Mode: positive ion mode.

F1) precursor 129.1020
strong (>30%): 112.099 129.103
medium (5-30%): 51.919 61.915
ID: Ion formula C6H13N2O+; adduct and structure open. Elutes at 929 s. CE 50.

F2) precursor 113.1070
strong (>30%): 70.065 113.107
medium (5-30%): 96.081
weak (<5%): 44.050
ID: Ion formula C6H13N2+; adduct and structure open. Elutes at 932 s. CE 50.
Ranked candidates for C6H12N2 [M+H]+: 2,4,5-trimethyl-2,3-dihydro-1H-imidazole, CC1=C(C)NC(C)N1, p=0.03; 5,6-dimethyl-1,2,3,6-tetrahydropyrazine, CC1=NCCNC1C, p=0.03; 1,2,3,6,7,8-hexahydro-1,4-diazocine, C1=NCCNCCC1, p=0.03; 1-[(2R)-pyrrolidin-2-yl]ethanimine, CC(=N)C1CCCN1, p=0.03; none of these, p=0.88
Fragment ions: 113.107 C6H13N2+ (precursor); 96.081 C6H10N+ (loss of NH3); 70.065 C4H8N+ (loss of C2H5N); 44.050 C2H6N+ (loss of C4H7N)

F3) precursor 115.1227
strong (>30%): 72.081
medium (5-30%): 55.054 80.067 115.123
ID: Ion formula C6H15N2+; adduct and structure open. Elutes at 930 s. CE 50.
Fragment ions: 115.123 C6H15N2+ (precursor); 72.081 C4H10N+ (loss of C2H5N); 55.054 C4H7+ (loss of C2H8N2)

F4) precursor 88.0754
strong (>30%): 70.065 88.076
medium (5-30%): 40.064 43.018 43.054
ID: Ion C4H10NO+, likely [M+H]+ of C4H9NO; structure open. Elutes at 931 s. CE 50.
Fragment ions: 88.076 C4H10NO+ (precursor); 70.065 C4H8N+ (loss of H2O); 43.054 C3H7+ (loss of CH3NO); 43.018 C2H3O+ (loss of C2H7N)

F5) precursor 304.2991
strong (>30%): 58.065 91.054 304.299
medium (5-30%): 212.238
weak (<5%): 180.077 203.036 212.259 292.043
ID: Ion formula C21H38N+; adduct and structure open. Likely class: Benzene and substituted derivatives. Elutes at 932 s. CE 50.
Fragment ions: 304.299 C21H38N+ (precursor); 212.238 C14H30N+ (loss of C7H8); 91.054 C7H7+; 58.065 C3H8N+

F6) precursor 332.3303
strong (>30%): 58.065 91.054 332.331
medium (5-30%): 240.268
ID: Benzyl-dimethyl-tetradecylammonium, CCCCCCCCCCCCCC[N+](C)(C)Cc1ccccc1 or a close isomer (C23H42N, [M]+). Likely class: Benzene and substituted derivatives. Elutes at 932 s. CE 50.
Ranked candidates for C23H42N [M]+: Benzyl-dimethyl-tetradecylammonium, CCCCCCCCCCCCCC[N+](C)(C)Cc1ccccc1, p=0.97; none of these, p=0.03
Fragment ions: 332.331 C23H42N+ (precursor); 240.268 C16H34N+ (loss of C7H8); 91.054 C7H7+; 58.065 C3H8N+

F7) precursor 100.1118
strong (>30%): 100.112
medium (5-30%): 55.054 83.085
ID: Ion formula C6H14N+; adduct and structure open. Elutes at 933 s. CE 50.
Fragment ions: 100.112 C6H14N+ (precursor); 83.085 C6H11+ (loss of NH3); 55.054 C4H7+ (loss of C2H7N)

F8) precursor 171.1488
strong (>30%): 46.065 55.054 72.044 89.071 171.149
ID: Ion C9H19N2O+, likely [M+H]+ of C9H18N2O; structure open. Elutes at 933 s. CE 50.
Ranked candidates for C9H18N2O [M+H]+: 3-Cyclohexyl-1,1-dimethylurea, CN(C)C(=O)NC1CCCCC1, p=0.31; none of these, p=0.69
Fragment ions: 171.149 C9H19N2O+ (precursor); 89.071 C3H9N2O+ (loss of C6H10); 72.044 C3H6NO+ (loss of C6H13N); 55.054 C4H7+; 46.065 C2H8N+

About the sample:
Acquired on: Thermo Orbitrap Exploris 240
This injection: run type: blank
Dataset: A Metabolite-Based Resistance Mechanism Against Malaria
